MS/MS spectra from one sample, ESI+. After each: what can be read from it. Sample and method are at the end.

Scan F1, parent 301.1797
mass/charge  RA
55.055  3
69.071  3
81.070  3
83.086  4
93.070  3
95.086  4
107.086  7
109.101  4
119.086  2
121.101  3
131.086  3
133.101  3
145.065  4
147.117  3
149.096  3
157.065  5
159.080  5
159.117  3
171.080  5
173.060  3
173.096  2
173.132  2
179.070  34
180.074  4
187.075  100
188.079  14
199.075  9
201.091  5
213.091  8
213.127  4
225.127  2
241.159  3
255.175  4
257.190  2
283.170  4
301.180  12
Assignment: Ion formula C19H25O3+; adduct and structure open. Retention 6.3 min.
Annotated peaks: 95.086 C7H11+ | 107.086 C8H11+ | 109.101 C8H13+ | 157.065 C11H9O+ | 159.080 C11H11O+ | 171.080 C12H11O+ | 179.070 C10H11O3+ | 187.075 C12H11O2+ | 199.075 C13H11O2+ | 201.091 C13H13O2+ | 213.091 C14H13O2+ (C5H12O lost) | 213.127 C15H17O+ (C4H8O2 lost) | 301.180 C19H25O3+ precursor

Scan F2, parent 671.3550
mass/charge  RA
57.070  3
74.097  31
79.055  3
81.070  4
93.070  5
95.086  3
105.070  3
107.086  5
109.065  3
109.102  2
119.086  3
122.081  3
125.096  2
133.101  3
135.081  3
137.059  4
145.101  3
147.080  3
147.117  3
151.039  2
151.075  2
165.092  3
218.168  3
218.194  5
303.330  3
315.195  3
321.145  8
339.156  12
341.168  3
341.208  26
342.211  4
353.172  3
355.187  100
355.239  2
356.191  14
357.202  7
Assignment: No annotation. Retention 6.0 min.

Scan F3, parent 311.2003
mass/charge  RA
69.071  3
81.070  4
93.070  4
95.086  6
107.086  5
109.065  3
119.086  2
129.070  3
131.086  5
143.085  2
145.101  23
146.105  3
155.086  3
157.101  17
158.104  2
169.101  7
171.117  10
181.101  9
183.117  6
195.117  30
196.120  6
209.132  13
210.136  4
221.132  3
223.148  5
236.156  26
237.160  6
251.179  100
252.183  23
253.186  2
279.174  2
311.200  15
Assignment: Ion formula C21H27O2+; adduct and structure open. Retention 6.4 min.
Annotated peaks: 81.070 C6H9+ | 95.086 C7H11+ | 107.086 C8H11+ | 169.101 C13H13+ | 181.101 C14H13+ | 183.117 C14H15+ | 195.117 C15H15+ | 209.132 C16H17+ | 223.148 C17H19+ (C4H8O2 lost) | 236.156 C18H20+• | 251.179 C19H23+ (C2H4O2 lost) | 311.200 C21H27O2+ precursor
Structure candidates, most likely first: Methyl 7,15-dihydroxydehydroabietate, COC(=O)C1(C)CCCC2(C)c3ccc(C(C)(C)O)cc3C(O)CC12 as [M+H-2H2O]+, p=0.14 | COC(=O)C1(C)CCCC2(C)C1=CC(O)c1cc(C(C)C)ccc12 as [M+H-H2O]+, p=0.14 | not listed, p=0.72

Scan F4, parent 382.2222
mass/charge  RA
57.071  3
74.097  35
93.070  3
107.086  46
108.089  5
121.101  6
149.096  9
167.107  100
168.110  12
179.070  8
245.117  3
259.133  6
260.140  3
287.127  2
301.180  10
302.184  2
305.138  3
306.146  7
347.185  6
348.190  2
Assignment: Ion formula C20H32NO6+; adduct and structure open. Retention 6.3 min.
Annotated peaks: 107.086 C8H11+ | 149.096 C10H13O+ | 167.107 C10H15O2+ | 179.070 C10H11O3+ | 301.180 C19H25O3+ (CH7NO3 lost)

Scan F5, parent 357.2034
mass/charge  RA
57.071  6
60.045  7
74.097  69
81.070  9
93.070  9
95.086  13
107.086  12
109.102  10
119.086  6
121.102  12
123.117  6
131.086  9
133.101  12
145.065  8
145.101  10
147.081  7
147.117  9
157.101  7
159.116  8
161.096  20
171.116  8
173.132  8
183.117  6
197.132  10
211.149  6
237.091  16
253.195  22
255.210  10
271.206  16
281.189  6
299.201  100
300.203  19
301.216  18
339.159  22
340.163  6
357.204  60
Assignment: Likely formula C20H30O4 ([M+Na]+, ion C20H30NaO4+). Retention 6.1 min.
Annotated peaks: 57.071 C4H9+ | 81.070 C6H9+ | 93.070 C7H9+ | 95.086 C7H11+ | 107.086 C8H11+ | 109.102 C8H13+ | 119.086 C9H11+ | 145.065 C10H9O+ | 161.096 C11H13O+ | 183.117 C14H15+ | 197.132 C15H17+ | 211.149 C16H19+ | 253.195 C19H25+ | 271.206 C19H27O+ (CH3NaO3 lost) | 299.201 C20H27O2+ (H3NaO2 lost) | 357.204 C20H30NaO4+ precursor

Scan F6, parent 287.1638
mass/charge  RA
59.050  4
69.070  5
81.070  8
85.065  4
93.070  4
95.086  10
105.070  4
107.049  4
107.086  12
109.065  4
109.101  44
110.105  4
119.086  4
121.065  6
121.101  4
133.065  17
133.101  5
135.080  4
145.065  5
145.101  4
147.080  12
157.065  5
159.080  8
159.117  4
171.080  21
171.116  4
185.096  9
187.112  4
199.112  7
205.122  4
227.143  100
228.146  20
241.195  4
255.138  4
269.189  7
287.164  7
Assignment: Ion formula C18H23O3+; adduct and structure open. Retention 6.0 min.
Annotated peaks: 69.070 C5H9+ | 81.070 C6H9+ | 95.086 C7H11+ | 107.049 C7H7O+ | 107.086 C8H11+ | 109.101 C8H13+ | 119.086 C9H11+ | 121.065 C8H9O+ | 133.065 C9H9O+ | 145.065 C10H9O+ | 157.065 C11H9O+ | 159.080 C11H11O+ | 171.080 C12H11O+ | 185.096 C13H13O+ | 187.112 C13H15O+ | 199.112 C14H15O+ (C4H8O2 lost) | 205.122 C13H17O2+ (C5H6O lost) | 227.143 C16H19O+ (C2H4O2 lost) | 255.138 C17H19O2+ (CH4O lost) | 287.164 C18H23O3+ precursor

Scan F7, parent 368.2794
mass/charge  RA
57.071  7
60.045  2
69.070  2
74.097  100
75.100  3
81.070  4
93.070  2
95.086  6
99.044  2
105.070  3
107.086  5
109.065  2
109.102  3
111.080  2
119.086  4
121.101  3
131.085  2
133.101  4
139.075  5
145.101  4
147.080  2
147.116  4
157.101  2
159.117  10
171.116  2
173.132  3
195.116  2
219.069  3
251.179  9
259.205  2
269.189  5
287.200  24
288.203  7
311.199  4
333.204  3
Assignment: Ion formula C21H38NO4+; adduct and structure open. Retention 6.2 min.
Annotated peaks: 57.071 C4H9+ | 95.086 C7H11+ | 107.086 C8H11+ | 139.075 C8H11O2+ | 251.179 C19H23+ | 287.200 C19H27O2+ (C2H11NO2 lost)

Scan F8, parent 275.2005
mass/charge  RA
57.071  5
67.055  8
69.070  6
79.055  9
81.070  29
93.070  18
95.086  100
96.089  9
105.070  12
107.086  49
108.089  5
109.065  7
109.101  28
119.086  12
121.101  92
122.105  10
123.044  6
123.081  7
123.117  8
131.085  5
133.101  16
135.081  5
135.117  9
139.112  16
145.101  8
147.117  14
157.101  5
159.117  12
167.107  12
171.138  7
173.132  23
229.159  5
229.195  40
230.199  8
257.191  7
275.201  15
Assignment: Ion formula C18H27O2+; adduct and structure open. Retention 6.3 min.
Annotated peaks: 57.071 C4H9+ | 67.055 C5H7+ | 69.070 C5H9+ | 79.055 C6H7+ | 81.070 C6H9+ | 93.070 C7H9+ | 95.086 C7H11+ | 105.070 C8H9+ | 107.086 C8H11+ | 109.065 C7H9O+ | 109.101 C8H13+ | 119.086 C9H11+ | 123.044 C7H7O2+ | 123.081 C8H11O+ | 135.081 C9H11O+ | 139.112 C9H15O+ | 167.107 C10H15O2+ | 171.138 C10H19O2+ | 229.159 C16H21O+ (C2H6O lost) | 229.195 C17H25+ (CH2O2 lost) | 257.191 C18H25O+ (H2O lost) | 275.201 C18H27O2+ precursor

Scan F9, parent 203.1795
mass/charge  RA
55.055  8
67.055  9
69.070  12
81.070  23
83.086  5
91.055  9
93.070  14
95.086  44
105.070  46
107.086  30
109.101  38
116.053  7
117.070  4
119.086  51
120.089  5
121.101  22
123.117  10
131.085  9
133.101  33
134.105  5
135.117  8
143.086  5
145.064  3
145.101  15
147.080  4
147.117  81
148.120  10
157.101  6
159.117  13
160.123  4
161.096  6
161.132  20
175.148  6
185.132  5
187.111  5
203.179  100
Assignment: Ion formula C15H23+; adduct and structure open. Retention 6.1 min.
Annotated peaks: 55.055 C4H7+ | 67.055 C5H7+ | 69.070 C5H9+ | 81.070 C6H9+ | 83.086 C6H11+ | 91.055 C7H7+ | 93.070 C7H9+ | 95.086 C7H11+ | 105.070 C8H9+ (C7H14 lost) | 107.086 C8H11+ (C7H12 lost) | 109.101 C8H13+ (C7H10 lost) | 117.070 C9H9+ (C6H14 lost) | 119.086 C9H11+ (C6H12 lost) | 161.132 C12H17+ (C3H6 lost) | 175.148 C13H19+ (C2H4 lost) | 203.179 C15H23+ precursor

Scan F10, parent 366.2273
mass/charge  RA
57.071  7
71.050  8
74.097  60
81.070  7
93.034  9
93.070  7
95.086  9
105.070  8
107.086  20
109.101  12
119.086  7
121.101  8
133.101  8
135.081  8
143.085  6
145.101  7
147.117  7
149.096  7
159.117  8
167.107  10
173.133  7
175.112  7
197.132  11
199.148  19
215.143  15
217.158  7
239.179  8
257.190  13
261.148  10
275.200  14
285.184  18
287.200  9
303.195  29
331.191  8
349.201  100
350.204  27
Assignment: Ion formula C20H32NO5+; adduct and structure open. Retention 6.1 min.
Annotated peaks: 57.071 C4H9+ | 71.050 C4H7O+ | 81.070 C6H9+ | 93.034 C6H5O+ | 93.070 C7H9+ | 95.086 C7H11+ | 105.070 C8H9+ | 107.086 C8H11+ | 109.101 C8H13+ | 119.086 C9H11+ | 135.081 C9H11O+ | 143.085 C11H11+ | 149.096 C10H13O+ | 167.107 C10H15O2+ | 175.112 C12H15O+ | 197.132 C15H17+ | 199.148 C15H19+ | 215.143 C15H19O+ | 217.158 C15H21O+ | 239.179 C18H23+ | 257.190 C18H25O+ | 261.148 C16H21O3+ | 287.200 C19H27O2+ (CH5NO3 lost) | 303.195 C19H27O3+ (CH5NO2 lost) | 331.191 C20H27O4+ (H2O + NH3 lost) | 349.201 C20H29O5+ (NH3 lost)

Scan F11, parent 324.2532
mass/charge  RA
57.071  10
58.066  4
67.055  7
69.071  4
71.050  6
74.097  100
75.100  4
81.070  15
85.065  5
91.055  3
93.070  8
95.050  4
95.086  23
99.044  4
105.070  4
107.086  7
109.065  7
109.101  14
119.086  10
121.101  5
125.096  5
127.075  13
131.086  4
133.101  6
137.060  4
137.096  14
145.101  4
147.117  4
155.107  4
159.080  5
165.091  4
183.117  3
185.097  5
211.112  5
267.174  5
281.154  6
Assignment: Ion formula C19H34NO3+; adduct and structure open. Retention 6.2 min.
Annotated peaks: 57.071 C4H9+ | 67.055 C5H7+ | 71.050 C4H7O+ | 81.070 C6H9+ | 85.065 C5H9O+ | 93.070 C7H9+ | 95.086 C7H11+ | 107.086 C8H11+ | 109.065 C7H9O+ | 109.101 C8H13+ | 119.086 C9H11+ | 125.096 C8H13O+ | 127.075 C7H11O2+ | 137.096 C9H13O+ | 155.107 C9H15O2+ | 159.080 C11H11O+ | 165.091 C10H13O2+

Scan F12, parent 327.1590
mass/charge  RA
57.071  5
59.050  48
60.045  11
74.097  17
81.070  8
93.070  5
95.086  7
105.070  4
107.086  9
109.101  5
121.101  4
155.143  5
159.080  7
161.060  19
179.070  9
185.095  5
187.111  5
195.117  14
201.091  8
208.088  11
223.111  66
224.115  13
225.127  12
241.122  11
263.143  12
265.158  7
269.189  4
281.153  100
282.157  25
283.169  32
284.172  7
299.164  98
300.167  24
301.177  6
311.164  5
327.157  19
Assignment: Ion formula C20H23O4+; adduct and structure open. Retention 6.3 min.
Annotated peaks: 57.071 C4H9+ | 59.050 C3H7O+ | 81.070 C6H9+ | 93.070 C7H9+ | 95.086 C7H11+ | 105.070 C8H9+ | 107.086 C8H11+ | 109.101 C8H13+ | 159.080 C11H11O+ | 161.060 C10H9O2+ | 179.070 C10H11O3+ | 195.117 C15H15+ | 201.091 C13H13O2+ | 208.088 C15H12O+• | 223.111 C16H15O+ | 225.127 C16H17O+ | 241.122 C16H17O2+ (C4H6O2 lost) | 263.143 C19H19O+ (CH2O2 + H2O lost) | 281.153 C19H21O2+ (CH2O2 lost) | 283.169 C19H23O2+ (CO2 lost) | 299.164 C19H23O3+ (CO lost) | 327.157 C20H23O4+ precursor
Structure candidates, most likely first: CC12CCCC3(C)C1=C(OC2=O)C(=O)c1cc(C(C)(C)O)ccc13 as [M+H]+, p=0.32 | Cc1c2c3c(cc(=O)c1C)CCC14C(=O)OC(CC1C)C(C2)C34O as [M+H]+, p=0.06 | CC1(C(=O)O)CCCC2(C)C1=C(O)C(=O)c1cc(C(C)(C)O)ccc12 as [M+H-H2O]+, p=0.05 | Cc1cc(=O)c(C)c2c3c1CC1C4CC(C)C(CC2)(C(=O)O4)C31O as [M+H]+, p=0.05 | not listed, p=0.52

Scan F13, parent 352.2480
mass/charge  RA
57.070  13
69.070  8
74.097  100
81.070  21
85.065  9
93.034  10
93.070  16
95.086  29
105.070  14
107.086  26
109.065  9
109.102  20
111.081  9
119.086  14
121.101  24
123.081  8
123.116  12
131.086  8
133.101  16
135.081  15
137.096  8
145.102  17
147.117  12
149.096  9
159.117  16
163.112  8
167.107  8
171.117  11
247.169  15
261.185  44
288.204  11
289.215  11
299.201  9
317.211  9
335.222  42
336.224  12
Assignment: Ion formula C20H34NO4+; adduct and structure open. Retention 6.0 min.
Annotated peaks: 57.070 C4H9+ | 69.070 C5H9+ | 81.070 C6H9+ | 85.065 C5H9O+ | 93.034 C6H5O+ | 93.070 C7H9+ | 95.086 C7H11+ | 105.070 C8H9+ | 107.086 C8H11+ | 109.065 C7H9O+ | 109.102 C8H13+ | 111.081 C7H11O+ | 119.086 C9H11+ | 123.081 C8H11O+ | 135.081 C9H11O+ | 137.096 C9H13O+ | 149.096 C10H13O+ | 163.112 C11H15O+ | 167.107 C10H15O2+ | 247.169 C16H23O2+ | 261.185 C17H25O2+ (C3H9NO2 lost) | 299.201 C20H27O2+ (2 H2O + NH3 lost) | 317.211 C20H29O3+ (H2O + NH3 lost) | 335.222 C20H31O4+ (NH3 lost)

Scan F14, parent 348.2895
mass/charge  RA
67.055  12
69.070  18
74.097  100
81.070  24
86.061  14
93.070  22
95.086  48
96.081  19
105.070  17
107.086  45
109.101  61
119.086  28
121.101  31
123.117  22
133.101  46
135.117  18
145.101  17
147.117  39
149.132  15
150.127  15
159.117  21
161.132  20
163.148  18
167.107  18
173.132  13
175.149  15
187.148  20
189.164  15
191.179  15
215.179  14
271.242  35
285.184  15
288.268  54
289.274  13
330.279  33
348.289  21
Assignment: Ion formula C22H38NO2+; adduct and structure open. Retention 6.3 min.
Annotated peaks: 67.055 C5H7+ | 69.070 C5H9+ | 74.097 C4H12N+ | 81.070 C6H9+ | 86.061 C4H8NO+ | 93.070 C7H9+ | 95.086 C7H11+ | 96.081 C6H10N+ | 105.070 C8H9+ | 107.086 C8H11+ | 109.101 C8H13+ | 119.086 C9H11+ | 149.132 C11H17+ | 150.127 C10H16N+ | 161.132 C12H17+ | 163.148 C12H19+ | 167.107 C10H15O2+ | 175.149 C13H19+ | 187.148 C14H19+ | 189.164 C14H21+ | 191.179 C14H23+ | 215.179 C16H23+ | 271.242 C20H31+ (C2H7NO2 lost) | 288.268 C20H34N+ (C2H4O2 lost) | 348.289 C22H38NO2+ precursor

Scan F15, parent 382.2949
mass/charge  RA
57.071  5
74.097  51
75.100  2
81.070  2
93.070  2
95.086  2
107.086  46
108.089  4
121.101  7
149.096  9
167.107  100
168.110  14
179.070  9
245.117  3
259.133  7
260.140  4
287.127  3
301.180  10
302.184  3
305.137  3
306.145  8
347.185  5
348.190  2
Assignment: Ion formula C22H40NO4+; adduct and structure open. Retention 6.3 min.
Annotated peaks: 57.071 C4H9+ | 107.086 C8H11+ | 149.096 C10H13O+ | 167.107 C10H15O2+ | 179.070 C10H11O3+

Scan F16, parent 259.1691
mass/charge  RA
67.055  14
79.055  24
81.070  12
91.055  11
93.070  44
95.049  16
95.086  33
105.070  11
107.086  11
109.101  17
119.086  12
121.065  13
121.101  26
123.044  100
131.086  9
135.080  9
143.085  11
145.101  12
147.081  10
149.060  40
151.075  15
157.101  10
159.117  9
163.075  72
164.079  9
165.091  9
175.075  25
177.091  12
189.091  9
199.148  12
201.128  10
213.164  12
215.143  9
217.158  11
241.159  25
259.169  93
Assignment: Ion formula C17H23O2+; adduct and structure open. Retention 6.3 min.
Annotated peaks: 67.055 C5H7+ | 79.055 C6H7+ | 81.070 C6H9+ | 91.055 C7H7+ | 93.070 C7H9+ | 95.049 C6H7O+ | 95.086 C7H11+ | 105.070 C8H9+ | 107.086 C8H11+ | 109.101 C8H13+ | 119.086 C9H11+ | 121.065 C8H9O+ | 123.044 C7H7O2+ | 135.080 C9H11O+ | 143.085 C11H11+ | 149.060 C9H9O2+ | 151.075 C9H11O2+ | 163.075 C10H11O2+ (C7H12 lost) | 165.091 C10H13O2+ (C7H10 lost) | 175.075 C11H11O2+ (C6H12 lost) | 177.091 C11H13O2+ (C6H10 lost) | 189.091 C12H13O2+ (C5H10 lost) | 199.148 C15H19+ (C2H4O2 lost) | 201.128 C14H17O+ (C3H6O lost) | 213.164 C16H21+ (CH2O2 lost) | 215.143 C15H19O+ (C2H4O lost) | 217.158 C15H21O+ (C2H2O lost) | 241.159 C17H21O+ (H2O lost) | 259.169 C17H23O2+ precursor

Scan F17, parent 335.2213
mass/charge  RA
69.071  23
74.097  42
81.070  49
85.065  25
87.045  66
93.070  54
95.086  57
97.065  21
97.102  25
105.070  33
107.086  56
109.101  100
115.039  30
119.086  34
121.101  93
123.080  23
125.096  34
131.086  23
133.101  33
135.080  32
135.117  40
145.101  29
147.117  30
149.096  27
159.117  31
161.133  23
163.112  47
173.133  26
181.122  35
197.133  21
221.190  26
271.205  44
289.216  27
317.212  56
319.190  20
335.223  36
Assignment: Ion formula C20H31O4+; adduct and structure open. Retention 6.3 min.
Annotated peaks: 69.071 C5H9+ | 81.070 C6H9+ | 85.065 C5H9O+ | 87.045 C4H7O2+ | 93.070 C7H9+ | 95.086 C7H11+ | 97.065 C6H9O+ | 97.102 C7H13+ | 105.070 C8H9+ | 107.086 C8H11+ | 109.101 C8H13+ | 115.039 C5H7O3+ | 119.086 C9H11+ | 123.080 C8H11O+ | 125.096 C8H13O+ | 135.080 C9H11O+ | 149.096 C10H13O+ | 161.133 C12H17+ | 163.112 C11H15O+ | 181.122 C11H17O2+ | 221.190 C15H25O+ | 317.212 C20H29O3+ (H2O lost) | 335.223 C20H31O4+ precursor

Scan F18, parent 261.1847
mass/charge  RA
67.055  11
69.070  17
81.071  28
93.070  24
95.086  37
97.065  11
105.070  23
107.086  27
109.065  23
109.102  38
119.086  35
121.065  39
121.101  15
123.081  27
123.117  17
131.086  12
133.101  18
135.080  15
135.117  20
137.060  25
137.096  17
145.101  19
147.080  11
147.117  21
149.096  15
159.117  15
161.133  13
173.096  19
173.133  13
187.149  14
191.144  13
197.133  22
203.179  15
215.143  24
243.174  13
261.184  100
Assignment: Ion formula C17H25O2+; adduct and structure open. May be an in-source fragment of F13. Retention 6.0 min.
Annotated peaks: 67.055 C5H7+ | 69.070 C5H9+ | 81.071 C6H9+ | 93.070 C7H9+ | 95.086 C7H11+ | 97.065 C6H9O+ | 105.070 C8H9+ | 107.086 C8H11+ | 109.065 C7H9O+ | 109.102 C8H13+ | 119.086 C9H11+ | 121.065 C8H9O+ | 123.081 C8H11O+ | 135.080 C9H11O+ | 137.060 C8H9O2+ | 137.096 C9H13O+ | 149.096 C10H13O+ | 161.133 C12H17+ | 173.096 C12H13O+ (C5H12O lost) | 187.149 C14H19+ (C3H6O2 lost) | 191.144 C13H19O+ (C4H6O lost) | 197.133 C15H17+ (C2H8O2 lost) | 215.143 C15H19O+ (C2H6O lost) | 261.184 C17H25O2+ precursor

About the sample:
Source given for the study: environmental samples
Instrument: Q Exactive HF
Preparation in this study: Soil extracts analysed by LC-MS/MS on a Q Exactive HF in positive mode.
Setting: forest
Method: positive mode LC-MS/MS, Q Exactive HF
Material: forest soil
Dataset: Tuebingen Forest Soil Meta-Metabolome
